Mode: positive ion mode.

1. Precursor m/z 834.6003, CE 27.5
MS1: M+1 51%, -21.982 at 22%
**30-100%** 184.073
**0-10%** 86.096 [C5H12N+]
Call: Lipid: PC 40:6 (C48H84NO8P, [M+H]+). Observed at 26.2 min.

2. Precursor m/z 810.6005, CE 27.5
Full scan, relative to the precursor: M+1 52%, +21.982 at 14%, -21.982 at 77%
**30-100%** 184.073
**0-10%** 86.096 95.086 97.101 537.486 [C34H65O4+]
Call: Level 3: PC 38:4 | C46H84NO8P | [M+H]+. Observed at 26.2 min.

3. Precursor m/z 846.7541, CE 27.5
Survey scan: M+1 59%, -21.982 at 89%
**30-100%** 81.070 [C6H9+] 83.085 [C6H11+] 95.085 [C7H11+] 109.101 [C8H13+] 121.101 [C9H13+] 239.095 547.470 [C35H63O4+] 549.487 [C35H65O4+] 573.485 575.501 [C37H67O4+]
**10-30%** 57.070 [C4H9+] 67.054 [C5H7+] 71.086 [C5H11+] 97.102 [C7H13+] 123.117 [C9H15+] 135.117 [C10H15+] 137.132 [C10H17+] 167.055 [C5H11O6+] 237.222 263.237 [C18H31O+] 299.062 601.519 [C39H69O4+]
**0-10%** 69.070 [C5H9+] 87.044 [C4H7O2+] 113.051 210.018 219.210 [C16H27+] 237.188 522.710
Call: Ion formula C53H100NO6+; adduct and structure open. Likely class: Glycerolipids. Estimated probability 1.00. Observed at 26.2 min.

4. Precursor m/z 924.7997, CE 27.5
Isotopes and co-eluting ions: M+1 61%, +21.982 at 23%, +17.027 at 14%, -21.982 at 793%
**30-100%** 57.070 [C4H9+] 71.086 [C5H11+] 81.070 [C6H9+] 83.085 [C6H11+] 95.085 [C7H11+] 97.101 [C7H13+] 109.101 [C8H13+] 133.101 [C10H13+]
**10-30%** 67.054 [C5H7+] 79.054 [C6H7+] 85.101 [C6H13+] 93.070 [C7H9+] 107.085 [C8H11+] 111.117 [C8H15+] 119.086 [C9H11+] 121.101 [C9H13+] 123.117 [C9H15+] 135.116 [C10H15+] 161.133 [C12H17+] 180.133 324.974 325.219 366.374 369.350 412.916 426.997 480.390 856.527
Call: Ion formula probably C59H106NO6+. Observed at 26.3 min.

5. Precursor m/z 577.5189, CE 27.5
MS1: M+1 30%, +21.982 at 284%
**30-100%** 57.070 [C4H9+] 67.054 [C5H7+] 69.070 [C5H9+] 71.086 [C5H11+] 81.070 [C6H9+] 83.086 [C6H11+] 95.085 [C7H11+] 102.128 109.101 [C8H13+] 577.515 [C37H69O4+ precursor]
**10-30%** 59.061 85.101 [C6H13+] 87.044 [C4H7O2+] 88.112 97.101 [C7H13+] 121.101 [C9H13+] 123.117 [C9H15+] 135.117 [C10H15+] 163.819 168.005 180.898 252.273 265.275 379.220 421.979
**0-10%** 55.055 [C4H7+] 56.891
Call: Ion formula probably C37H69O4+. Observed at 26.3 min.

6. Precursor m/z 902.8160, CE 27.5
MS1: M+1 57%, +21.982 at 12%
**30-100%** 603.533 [C39H71O4+]
**10-30%** 67.054 [C5H7+] 69.070 [C5H9+] 81.070 [C6H9+] 83.085 [C6H11+] 95.085 [C7H11+] 97.101 [C7H13+] 109.101 [C8H13+] 121.101 [C9H13+] 135.117 [C10H15+] 265.252 [C18H33O+]
**0-10%** 55.055 57.070 [C4H9+] 67.059 71.085 [C5H11+] 85.101 93.070 107.086 [C8H11+] 111.080 111.117 [C8H15+] 123.117 [C9H15+] 125.132 137.132 149.133 [C11H17+] 151.148 163.148 [C12H19+] 247.241 [C18H31+] 339.287 601.518 [C39H69O4+] 602.519 604.539 605.549 [C39H73O4+]
Call: Level 3: TG 54:3 | C57H104O6 | [M+NH4]+. Observed at 26.3 min.

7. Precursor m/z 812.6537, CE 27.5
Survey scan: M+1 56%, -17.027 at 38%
**30-100%** 184.073 197.081 [C10H13O4+]
**10-30%** 81.070 [C6H9+] 95.086 [C7H11+] 107.085 [C8H11+] 109.101 [C8H13+] 123.117 [C9H15+] 135.117 [C10H15+]
**0-10%** 51.982 69.070 [C5H9+] 83.086 [C6H11+] 93.070 [C7H9+] 97.102 102.128 121.101 [C9H13+] 137.132 [C10H17+] 147.118 149.132 [C11H17+] 159.117 161.133 [C12H17+] 163.149 [C12H19+] 169.086 175.146 181.086 [C10H13O3+] 185.077 207.997 266.132 306.248
Call: Formula only (level 4): ion C47H91NO7P+; adduct uncertain. Observed at 26.3 min.

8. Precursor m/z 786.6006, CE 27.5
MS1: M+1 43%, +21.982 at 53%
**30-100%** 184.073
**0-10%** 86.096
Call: Ion formula C44H85NO8P+; adduct and structure open. Likely class: Glycerophospholipids. Estimated probability 1.00. Observed at 26.3 min.

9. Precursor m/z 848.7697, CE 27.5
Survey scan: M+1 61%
**30-100%** 81.070 [C6H9+] 95.085 [C7H11+] 549.486 [C35H65O4+] 575.502 [C37H67O4+] 577.518 [C37H69O4+]
**10-30%** 57.070 [C4H9+] 67.054 [C5H7+] 69.070 [C5H9+] 71.086 [C5H11+] 83.086 [C6H11+] 85.101 [C6H13+] 97.101 [C7H13+] 109.101 [C8H13+] 111.117 [C8H15+] 121.101 [C9H13+] 123.117 [C9H15+] 135.117 [C10H15+] 237.222 [C16H29O+] 239.237 [C16H31O+] 265.252 [C18H33O+] 551.504 [C35H67O4+] 603.536 [C39H71O4+]
**0-10%** 55.054 85.065 99.117 125.133 137.133 [C10H17+] 163.148 184.074 206.255 247.241 263.239 547.475 575.592 576.505 642.900
Call: Lipid: TG 50:2 (C53H98O6, [M+NH4]+). Observed at 26.3 min.

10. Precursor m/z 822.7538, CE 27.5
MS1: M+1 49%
**30-100%** 95.085 [C7H11+] 523.472 [C33H63O4+] 549.487 [C35H65O4+] 551.501 [C35H67O4+] 577.518 [C37H69O4+]
**10-30%** 57.070 [C4H9+] 71.086 [C5H11+] 81.070 [C6H9+] 83.085 [C6H11+] 85.101 [C6H13+] 97.101 [C7H13+] 109.101 [C8H13+] 121.101 [C9H13+] 239.236 [C16H31O+]
**0-10%** 67.054 [C5H7+] 69.070 [C5H9+] 88.112 102.128 [C6H16N+] 111.117 [C8H15+] 123.117 [C9H15+] 135.117 [C10H15+] 137.132 149.133 [C11H17+] 184.073 225.046 237.221 265.252 [C18H33O+] 271.792 309.125 550.491 758.866 779.376
Call: [M+NH4]+ of TG 48:1, C51H96O6 (rule-based lipid annotation). Observed at 26.3 min.

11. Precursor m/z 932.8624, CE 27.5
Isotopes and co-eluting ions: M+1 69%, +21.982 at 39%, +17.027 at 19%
**30-100%** 74.096 102.128 633.581 [C41H77O4+]
**10-30%** 81.070 [C6H9+] 95.085 [C7H11+] 97.101 [C7H13+] 605.544 631.570
**0-10%** 57.070 [C4H9+] 67.054 [C5H7+] 69.070 [C5H9+] 71.086 [C5H11+] 83.085 [C6H11+] 88.112 109.101 [C8H13+] 111.117 [C8H15+] 199.254 262.942 264.989 598.478 603.536 [C39H71O4+] 699.469
Call: Ion formula C59H114NO6+; adduct and structure open. Likely class: Glycerolipids. Estimated probability 1.00. Observed at 26.3 min.

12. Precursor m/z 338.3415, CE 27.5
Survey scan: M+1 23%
**30-100%** 57.070 [C4H9+] 69.070 [C5H9+] 81.070 [C6H9+] 83.085 [C6H11+] 90.977 95.085 [C7H11+] 97.101 [C7H13+] 109.101 [C8H13+] 111.117 [C8H15+] 114.091 [C6H12NO+] 121.101 [C9H13+] 135.117 [C10H15+] 303.304 [C22H39+] 321.315 [C22H41O+] 338.338 [C22H44NO+ precursor]
**10-30%** 71.086 [C5H11+] 80.049 85.101 [C6H13+] 101.059 102.127 107.967 111.080 [C7H11O+] 123.117 [C9H15+] 125.097 [C8H13O+] 125.133 [C9H17+] 128.107 [C7H14NO+] 149.133 [C11H17+] 163.147 [C12H19+] 184.169 [C11H22NO+] 255.278 299.061
**0-10%** 55.971
Call: Level 3: C22H43NO | [M+H]+ | FA 22:1 amide or isomer. Class: fatty acid amide. Observed at 26.3 min.

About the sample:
Instrument: Thermo Q Exactive Orbitrap
Sample: run type: pooled QC; method: positive mode; treatment: Control Diet; sample source: Heart; genotype: WT; chromatography: Reversed phase; Imtakt Cadenza CD-C18 (150 x 2.1mm, 3um)
Data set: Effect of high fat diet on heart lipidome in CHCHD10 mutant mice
